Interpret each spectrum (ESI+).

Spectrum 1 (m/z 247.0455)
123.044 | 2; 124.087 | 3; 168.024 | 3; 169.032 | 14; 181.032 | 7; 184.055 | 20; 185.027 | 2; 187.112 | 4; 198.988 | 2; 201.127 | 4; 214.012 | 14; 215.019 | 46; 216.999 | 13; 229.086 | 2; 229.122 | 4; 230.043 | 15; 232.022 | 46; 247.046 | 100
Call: Likely formula C10H14O3S2 ([M+H]+, ion C10H15O3S2+). Estimated probability 0.95. Retention 6.8 min.
Annotated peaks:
  247.046 C10H15O3S2+ (precursor)
  232.022 C9H12O3S2+•
  230.043 C10H14O2S2+•
  216.999 C8H9O3S2+ loss of C2H6
  215.019 C9H11O2S2+ loss of CH4O
  214.012 C9H10O2S2+•
  198.988 C8H7O2S2+ loss of C2H8O
  185.027 C8H9O3S+ loss of C2H6S
  184.055 C9H12O2S+•
  181.032 C9H9O2S+ loss of CH6OS
  169.032 C8H9O2S+ loss of C2H6OS
  123.044 C7H7O2+
Possible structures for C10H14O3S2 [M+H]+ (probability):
  0.16 COc1cc([S+](C)[O-])c(OC)cc1SC (in silico)
  0.84 none of these

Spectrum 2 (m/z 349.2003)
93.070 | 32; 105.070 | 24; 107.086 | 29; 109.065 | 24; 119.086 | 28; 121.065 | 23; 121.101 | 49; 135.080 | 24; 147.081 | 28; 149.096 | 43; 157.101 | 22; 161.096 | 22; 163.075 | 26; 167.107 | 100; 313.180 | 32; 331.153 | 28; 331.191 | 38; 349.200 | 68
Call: Ion formula C20H29O5+; adduct and structure open. Estimated probability 1.00. Retention 7.0 min.
Annotated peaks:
  349.200 C20H29O5+ (precursor)
  331.191 C20H27O4+ loss of H2O
  313.180 C20H25O3+ loss of 2 H2O
  167.107 C10H15O2+
  163.075 C10H11O2+
  161.096 C11H13O+
  157.101 C12H13+
  149.096 C10H13O+
  147.081 C10H11O+
  135.080 C9H11O+
  121.101 C9H13+
  121.065 C8H9O+
  119.086 C9H11+
  109.065 C7H9O+
  107.086 C8H11+
  105.070 C8H9+
  93.070 C7H9+

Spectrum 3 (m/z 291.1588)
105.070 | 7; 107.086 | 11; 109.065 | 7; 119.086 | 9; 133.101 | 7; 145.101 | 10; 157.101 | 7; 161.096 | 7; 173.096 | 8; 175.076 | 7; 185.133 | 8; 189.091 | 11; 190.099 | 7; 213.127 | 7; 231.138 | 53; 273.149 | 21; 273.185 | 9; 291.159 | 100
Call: Ion formula C17H23O4+; adduct and structure open. Estimated probability 1.00. Retention 7.1 min.
Annotated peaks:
  291.159 C17H23O4+ (precursor)
  273.149 C17H21O3+ loss of H2O
  231.138 C15H19O2+ loss of C2H4O2
  213.127 C15H17O+ loss of C2H6O3
  190.099 C12H14O2+•
  189.091 C12H13O2+
  185.133 C14H17+
  175.076 C11H11O2+
  173.096 C12H13O+
  161.096 C11H13O+
  157.101 C12H13+
  145.101 C11H13+
  133.101 C10H13+
  119.086 C9H11+
  109.065 C7H9O+
  107.086 C8H11+
  105.070 C8H9+

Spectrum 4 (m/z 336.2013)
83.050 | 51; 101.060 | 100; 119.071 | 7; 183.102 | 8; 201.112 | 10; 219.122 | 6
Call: Ion formula C15H30NO7+; adduct and structure open. Estimated probability 1.00. Retention 7.2 min.
Annotated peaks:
  219.122 C10H19O5+
  201.112 C10H17O4+
  183.102 C10H15O3+
  119.071 C5H11O3+
  101.060 C5H9O2+
  83.050 C5H7O+

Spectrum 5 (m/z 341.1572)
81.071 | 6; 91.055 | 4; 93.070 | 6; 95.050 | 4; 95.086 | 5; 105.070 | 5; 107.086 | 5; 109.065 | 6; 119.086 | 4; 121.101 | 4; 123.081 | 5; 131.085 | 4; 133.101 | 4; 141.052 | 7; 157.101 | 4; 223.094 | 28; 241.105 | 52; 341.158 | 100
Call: Likely formula C15H26O7 ([M+Na]+, ion C15H26NaO7+). This ion alone may not settle the call. Estimated probability 0.92. Retention 7.3 min.
Annotated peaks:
  341.158 C15H26NaO7+ (precursor)
  241.105 C10H18NaO5+
  223.094 C10H16NaO4+
  157.101 C12H13+
  141.052 C5H10NaO3+
  133.101 C10H13+
  131.085 C10H11+
  123.081 C8H11O+
  121.101 C9H13+
  119.086 C9H11+
  109.065 C7H9O+
  107.086 C8H11+
  105.070 C8H9+
  95.086 C7H11+
  95.050 C6H7O+
  93.070 C7H9+
  91.055 C7H7+
  81.071 C6H9+

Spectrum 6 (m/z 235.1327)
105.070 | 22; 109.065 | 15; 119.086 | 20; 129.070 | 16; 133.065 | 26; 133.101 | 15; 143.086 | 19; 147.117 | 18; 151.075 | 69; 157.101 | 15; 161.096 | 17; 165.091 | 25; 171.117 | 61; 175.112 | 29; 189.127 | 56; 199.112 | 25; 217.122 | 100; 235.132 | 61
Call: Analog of Terrecyclic Acid (C=C1C(=O)CC2C3CCC(C(=O)O)C12CC3(C)C); mass difference -14.0157, -CH2. (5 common, 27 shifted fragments) Formula C14H18O3, [M+H]+. Reads as one CH2 fewer (demethylated form or lower homolog). The link is tentative. Retention 7.4 min.
Annotated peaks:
  235.132 C14H19O3+ (precursor)
  217.122 C14H17O2+ loss of H2O
  199.112 C14H15O+ loss of 2 H2O
  189.127 C13H17O+ loss of CH2O2
  175.112 C12H15O+ loss of C2H4O2
  171.117 C13H15+ loss of CH2O2 + H2O
  165.091 C10H13O2+ loss of C4H6O
  161.096 C11H13O+ loss of C3H6O2
  157.101 C12H13+ loss of C2H6O3
  151.075 C9H11O2+ loss of C5H8O
  147.117 C11H15+ loss of C3H4O3
  143.086 C11H11+ loss of C3H8O3
  133.101 C10H13+
  133.065 C9H9O+
  129.070 C10H9+
  119.086 C9H11+
  109.065 C7H9O+
  105.070 C8H9+

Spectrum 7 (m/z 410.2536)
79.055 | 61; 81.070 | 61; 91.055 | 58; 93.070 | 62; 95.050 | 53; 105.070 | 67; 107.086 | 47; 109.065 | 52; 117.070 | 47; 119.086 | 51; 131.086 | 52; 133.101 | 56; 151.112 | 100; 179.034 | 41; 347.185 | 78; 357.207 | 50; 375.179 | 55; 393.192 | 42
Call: Likely formula C22H32O6 ([M+NH4]+, ion C22H36NO6+). Estimated probability 0.95. Retention 7.4 min.
Annotated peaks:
  357.207 C22H29O4+ loss of 2 H2O + NH3
  347.185 C20H27O5+ loss of C2H9NO
  179.034 C9H7O4+
  151.112 C10H15O+
  133.101 C10H13+
  131.086 C10H11+
  119.086 C9H11+
  117.070 C9H9+
  109.065 C7H9O+
  107.086 C8H11+
  105.070 C8H9+
  95.050 C6H7O+
  93.070 C7H9+
  91.055 C7H7+
  81.070 C6H9+
  79.055 C6H7+

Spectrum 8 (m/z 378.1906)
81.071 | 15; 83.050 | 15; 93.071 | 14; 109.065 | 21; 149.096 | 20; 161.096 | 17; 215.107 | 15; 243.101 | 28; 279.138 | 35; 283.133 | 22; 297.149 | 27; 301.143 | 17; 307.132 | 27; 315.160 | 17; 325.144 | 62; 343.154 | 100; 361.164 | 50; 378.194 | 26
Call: Likely formula C20H24O6 ([M+NH4]+, ion C20H28NO6+). Estimated probability 0.99. Retention 7.4 min.
Annotated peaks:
  378.194 C20H28NO6+ (precursor)
  361.164 C20H25O6+ loss of NH3
  343.154 C20H23O5+ loss of H2O + NH3
  325.144 C20H21O4+ loss of 2 H2O + NH3
  315.160 C19H23O4+ loss of CH5NO2
  301.143 C18H21O4+ loss of C2H7NO2
  297.149 C19H21O3+ loss of CH7NO3
  283.133 C18H19O3+ loss of C2H9NO3
  279.138 C19H19O2+ loss of CH9NO4
  243.101 C15H15O3+
  215.107 C14H15O2+
  161.096 C11H13O+
  149.096 C10H13O+
  109.065 C7H9O+
  93.071 C7H9+
  83.050 C5H7O+
  81.071 C6H9+

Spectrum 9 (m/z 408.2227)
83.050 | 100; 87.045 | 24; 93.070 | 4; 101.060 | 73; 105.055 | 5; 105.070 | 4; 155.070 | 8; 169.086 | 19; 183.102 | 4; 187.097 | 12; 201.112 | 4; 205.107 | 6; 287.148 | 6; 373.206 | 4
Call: Likely formula C18H30O9 ([M+NH4]+, ion C18H34NO9+). Likely class: Carboxylic acids and derivatives. Estimated probability 0.97. Retention 7.4 min.
Annotated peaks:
  287.148 C14H23O6+
  205.107 C9H17O5+
  201.112 C10H17O4+
  187.097 C9H15O4+
  183.102 C10H15O3+
  169.086 C9H13O3+
  155.070 C8H11O3+
  105.070 C8H9+
  105.055 C4H9O3+
  101.060 C5H9O2+
  93.070 C7H9+
  87.045 C4H7O2+
  83.050 C5H7O+

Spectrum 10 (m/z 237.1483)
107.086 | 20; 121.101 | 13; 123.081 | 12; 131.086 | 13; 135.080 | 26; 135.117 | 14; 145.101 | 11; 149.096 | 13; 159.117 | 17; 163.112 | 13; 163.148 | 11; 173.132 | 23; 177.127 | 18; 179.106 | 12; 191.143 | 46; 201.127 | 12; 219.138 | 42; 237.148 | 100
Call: Level 3: related to the [M+H]+ ion of Damsin, C=C1C(=O)OC2C1CCC(C)C1CCC(=O)C12C, with -C (-12.0000 Da). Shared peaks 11, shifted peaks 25. That gives C14H20O3 ([M+H]+). The formula is firmer than the structure. Retention 7.4 min.
Annotated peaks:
  237.148 C14H21O3+ (precursor)
  219.138 C14H19O2+ loss of H2O
  201.127 C14H17O+ loss of 2 H2O
  191.143 C13H19O+ loss of CH2O2
  179.106 C11H15O2+ loss of C3H6O
  177.127 C12H17O+ loss of C2H4O2
  173.132 C13H17+ loss of CH2O2 + H2O
  163.148 C12H19+ loss of C2H2O3
  163.112 C11H15O+ loss of C3H6O2
  159.117 C12H15+ loss of C2H6O3
  149.096 C10H13O+ loss of C4H8O2
  145.101 C11H13+ loss of C3H8O3
  135.117 C10H15+
  135.080 C9H11O+
  131.086 C10H11+
  123.081 C8H11O+
  121.101 C9H13+
  107.086 C8H11+

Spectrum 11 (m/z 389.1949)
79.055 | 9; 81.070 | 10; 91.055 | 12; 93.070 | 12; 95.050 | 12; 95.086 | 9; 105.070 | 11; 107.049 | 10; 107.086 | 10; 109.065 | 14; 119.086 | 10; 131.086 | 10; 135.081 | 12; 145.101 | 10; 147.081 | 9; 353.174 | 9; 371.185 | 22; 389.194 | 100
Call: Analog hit: Atranone B | COC1=C(C(C)C)C2CC=C(C)C3OC(C)(O)C4C(=O)OC(=C(C)CCC2(C)OC1=O)C34 | [M+H]+ | delta -58.0419 | -C3H6O. (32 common, 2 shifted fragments) So [M+H]+ of C22H28O6. The scaffold is a hypothesis. Retention 7.5 min.
Annotated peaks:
  389.194 C22H29O6+ (precursor)
  147.081 C10H11O+
  145.101 C11H13+
  135.081 C9H11O+
  131.086 C10H11+
  119.086 C9H11+
  109.065 C7H9O+
  107.086 C8H11+
  105.070 C8H9+
  95.086 C7H11+
  95.050 C6H7O+
  93.070 C7H9+
  91.055 C7H7+
  81.070 C6H9+
  79.055 C6H7+

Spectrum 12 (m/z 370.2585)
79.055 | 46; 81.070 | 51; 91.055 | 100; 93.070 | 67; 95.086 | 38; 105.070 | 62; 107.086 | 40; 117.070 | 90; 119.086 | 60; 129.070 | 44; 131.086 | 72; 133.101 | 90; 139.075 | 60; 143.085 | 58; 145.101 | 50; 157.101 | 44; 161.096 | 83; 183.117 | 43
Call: Level 3: related to the [M+NH4]+ ion of 7-hydroxy-1,4a-dimethyl-9-oxo-7-propan-2-yl-2,3,4,4b,5,6,10,10a-octahydrophenanthrene-1-carboxylic acid, CC(C)C1(O)C=C2C(=O)CC3C(C)(C(=O)O)CCCC3(C)C2CC1, with +H2O (+18.0106 Da). 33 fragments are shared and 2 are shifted. Ion formula C20H36NO5+. The scaffold is a hypothesis. Retention 7.7 min.
Annotated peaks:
  183.117 C14H15+
  161.096 C11H13O+
  157.101 C12H13+
  145.101 C11H13+
  143.085 C11H11+
  139.075 C8H11O2+
  133.101 C10H13+
  131.086 C10H11+
  129.070 C10H9+
  119.086 C9H11+
  117.070 C9H9+
  107.086 C8H11+
  105.070 C8H9+
  95.086 C7H11+
  93.070 C7H9+
  91.055 C7H7+
  81.070 C6H9+
  79.055 C6H7+

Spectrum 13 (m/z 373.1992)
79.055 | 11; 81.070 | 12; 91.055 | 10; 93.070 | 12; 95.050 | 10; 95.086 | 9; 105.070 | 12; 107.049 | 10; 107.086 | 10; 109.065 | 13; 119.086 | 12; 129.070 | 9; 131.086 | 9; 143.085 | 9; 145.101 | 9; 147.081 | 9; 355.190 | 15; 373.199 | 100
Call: Ion formula C22H29O5+; adduct and structure open. Estimated probability 1.00. Retention 7.8 min.
Annotated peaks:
  373.199 C22H29O5+ (precursor)
  355.190 C22H27O4+ loss of H2O
  147.081 C10H11O+
  145.101 C11H13+
  143.085 C11H11+
  131.086 C10H11+
  129.070 C10H9+
  119.086 C9H11+
  109.065 C7H9O+
  107.086 C8H11+
  107.049 C7H7O+
  105.070 C8H9+
  95.086 C7H11+
  95.050 C6H7O+
  93.070 C7H9+
  91.055 C7H7+
  81.070 C6H9+
  79.055 C6H7+

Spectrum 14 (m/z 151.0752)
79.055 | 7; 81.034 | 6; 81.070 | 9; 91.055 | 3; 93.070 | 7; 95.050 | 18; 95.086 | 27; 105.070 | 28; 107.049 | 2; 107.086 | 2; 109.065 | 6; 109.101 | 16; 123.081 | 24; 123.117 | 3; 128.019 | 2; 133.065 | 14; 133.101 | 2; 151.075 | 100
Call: Ion formula C9H11O2+; adduct and structure open. Estimated probability 1.00. Retention 7.8 min.
Annotated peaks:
  151.075 C9H11O2+ (precursor)
  133.065 C9H9O+ loss of H2O
  123.081 C8H11O+ loss of CO
  109.065 C7H9O+ loss of C2H2O
  107.086 C8H11+ loss of CO2
  107.049 C7H7O+ loss of C2H4O
  105.070 C8H9+ loss of CH2O2
  95.086 C7H11+ loss of C2O2
  95.050 C6H7O+ loss of C3H4O
  93.070 C7H9+ loss of C2H2O2
  91.055 C7H7+ loss of C2H4O2
  81.070 C6H9+ loss of C3H2O2
  81.034 C5H5O+ loss of C4H6O
  79.055 C6H7+ loss of C3H4O2

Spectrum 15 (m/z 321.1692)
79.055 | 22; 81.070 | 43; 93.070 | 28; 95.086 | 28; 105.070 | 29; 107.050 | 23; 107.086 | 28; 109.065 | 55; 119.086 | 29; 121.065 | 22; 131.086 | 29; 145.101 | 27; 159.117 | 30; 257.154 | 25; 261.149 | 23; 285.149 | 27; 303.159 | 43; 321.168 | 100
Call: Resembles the [M+H-H2O]+ spectrum of artemisinin (CC1CCC2C(C)C(=O)OC3OC4(C)CCC1C32OO4, m/z 265.1434); the precursor differs by +C3H4O. 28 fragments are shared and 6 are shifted. That gives C18H25O5+. The link is tentative. Retention 7.9 min.
Annotated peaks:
  321.168 C18H25O5+ (precursor)
  303.159 C18H23O4+ loss of H2O
  285.149 C18H21O3+ loss of 2 H2O
  261.149 C16H21O3+ loss of C2H4O2
  257.154 C17H21O2+ loss of CH2O2 + H2O
  159.117 C12H15+
  145.101 C11H13+
  131.086 C10H11+
  121.065 C8H9O+
  119.086 C9H11+
  109.065 C7H9O+
  107.086 C8H11+
  105.070 C8H9+
  95.086 C7H11+
  93.070 C7H9+
  81.070 C6H9+
  79.055 C6H7+

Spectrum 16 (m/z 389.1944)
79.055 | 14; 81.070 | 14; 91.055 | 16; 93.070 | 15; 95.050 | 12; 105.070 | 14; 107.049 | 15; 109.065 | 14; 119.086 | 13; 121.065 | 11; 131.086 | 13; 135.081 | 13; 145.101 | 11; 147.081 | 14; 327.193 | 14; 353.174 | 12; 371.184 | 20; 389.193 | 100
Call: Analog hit: Atranone B | COC1=C(C(C)C)C2CC=C(C)C3OC(C)(O)C4C(=O)OC(=C(C)CCC2(C)OC1=O)C34 | [M+H]+ | delta -58.0419 | -C3H6O. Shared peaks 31, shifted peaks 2. Ion C22H29O6+, neutral C22H28O6. The scaffold is a hypothesis. Retention 8.1 min.
Annotated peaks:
  389.193 C22H29O6+ (precursor)
  147.081 C10H11O+
  145.101 C11H13+
  135.081 C9H11O+
  131.086 C10H11+
  121.065 C8H9O+
  119.086 C9H11+
  109.065 C7H9O+
  105.070 C8H9+
  95.050 C6H7O+
  93.070 C7H9+
  91.055 C7H7+
  81.070 C6H9+
  79.055 C6H7+

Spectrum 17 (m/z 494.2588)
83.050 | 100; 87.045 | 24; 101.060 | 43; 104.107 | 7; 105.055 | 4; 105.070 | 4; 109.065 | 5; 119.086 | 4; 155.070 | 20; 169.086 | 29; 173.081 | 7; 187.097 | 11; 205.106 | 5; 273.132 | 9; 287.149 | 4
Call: Ion formula C22H40NO11+; adduct and structure open. Likely class: Carboxylic acids and derivatives. Estimated probability 0.99. Retention 8.3 min.
Annotated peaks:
  287.149 C14H23O6+
  205.106 C9H17O5+
  187.097 C9H15O4+
  173.081 C8H13O4+
  169.086 C9H13O3+
  155.070 C8H11O3+
  119.086 C9H11+
  109.065 C7H9O+
  105.070 C8H9+
  105.055 C4H9O3+
  101.060 C5H9O2+
  87.045 C4H7O2+
  83.050 C5H7O+

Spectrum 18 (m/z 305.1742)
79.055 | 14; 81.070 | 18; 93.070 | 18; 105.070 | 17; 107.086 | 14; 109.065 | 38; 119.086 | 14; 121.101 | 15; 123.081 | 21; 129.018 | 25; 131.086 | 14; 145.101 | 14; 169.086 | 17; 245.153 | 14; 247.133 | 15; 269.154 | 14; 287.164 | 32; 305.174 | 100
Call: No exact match. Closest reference: Dihydroartemisinin, CC1CCC2C(C)C(O)OC3OC4(C)CCC1C32OO4 ([M+H-2H2O]+ 249.1485), shifted by +56.0262 (+C3H4O). 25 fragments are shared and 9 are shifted. That gives C18H25O4+. The link is tentative. Retention 8.4 min.
Annotated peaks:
  305.174 C18H25O4+ (precursor)
  287.164 C18H23O3+ loss of H2O
  269.154 C18H21O2+ loss of 2 H2O
  247.133 C15H19O3+ loss of C3H6O
  245.153 C16H21O2+ loss of C2H4O2
  145.101 C11H13+
  131.086 C10H11+
  123.081 C8H11O+
  121.101 C9H13+
  119.086 C9H11+
  109.065 C7H9O+
  107.086 C8H11+
  105.070 C8H9+
  93.070 C7H9+
  81.070 C6H9+
  79.055 C6H7+

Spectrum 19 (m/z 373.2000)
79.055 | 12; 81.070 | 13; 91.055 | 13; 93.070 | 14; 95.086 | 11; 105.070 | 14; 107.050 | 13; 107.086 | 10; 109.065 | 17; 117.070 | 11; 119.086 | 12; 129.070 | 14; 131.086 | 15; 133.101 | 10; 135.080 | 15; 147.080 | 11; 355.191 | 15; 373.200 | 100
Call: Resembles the [M+H]+ spectrum of Canrenoic acid (CC12CCC(=O)C=C1C=CC1C2CCC2(C)C1CCC2(O)CCC(=O)O, m/z 359.2217); the precursor differs by +O -H2. 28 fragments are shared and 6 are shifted. So [M+H]+ of C22H28O5. The scaffold is a hypothesis. Retention 8.4 min.
Annotated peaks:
  373.200 C22H29O5+ (precursor)
  147.080 C10H11O+
  135.080 C9H11O+
  133.101 C10H13+
  131.086 C10H11+
  129.070 C10H9+
  119.086 C9H11+
  117.070 C9H9+
  109.065 C7H9O+
  107.086 C8H11+
  107.050 C7H7O+
  105.070 C8H9+
  95.086 C7H11+
  93.070 C7H9+
  91.055 C7H7+
  81.070 C6H9+
  79.055 C6H7+

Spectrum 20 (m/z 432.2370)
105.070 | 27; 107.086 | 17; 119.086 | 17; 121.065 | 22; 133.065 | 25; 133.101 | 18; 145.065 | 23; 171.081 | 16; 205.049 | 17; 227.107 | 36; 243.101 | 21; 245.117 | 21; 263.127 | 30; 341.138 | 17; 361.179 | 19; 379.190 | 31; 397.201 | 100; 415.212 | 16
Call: Likely formula C24H30O6 ([M+NH4]+, ion C24H34NO6+). Estimated probability 0.93. Retention 8.6 min.
Annotated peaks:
  415.212 C24H31O6+ loss of NH3
  397.201 C24H29O5+ loss of H2O + NH3
  379.190 C24H27O4+ loss of 2 H2O + NH3
  361.179 C24H25O3+ loss of H9NO3
  263.127 C15H19O4+
  245.117 C15H17O3+
  243.101 C15H15O3+
  227.107 C15H15O2+
  205.049 C11H9O4+
  171.081 C12H11O+
  145.065 C10H9O+
  133.101 C10H13+
  133.065 C9H9O+
  121.065 C8H9O+
  119.086 C9H11+
  107.086 C8H11+
  105.070 C8H9+

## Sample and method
Source given for the study: environmental samples
Instrument: Q Exactive
Material: seawater dissolved organic matter
Method: positive mode
Extract: PPL solid-phase extraction
Dataset: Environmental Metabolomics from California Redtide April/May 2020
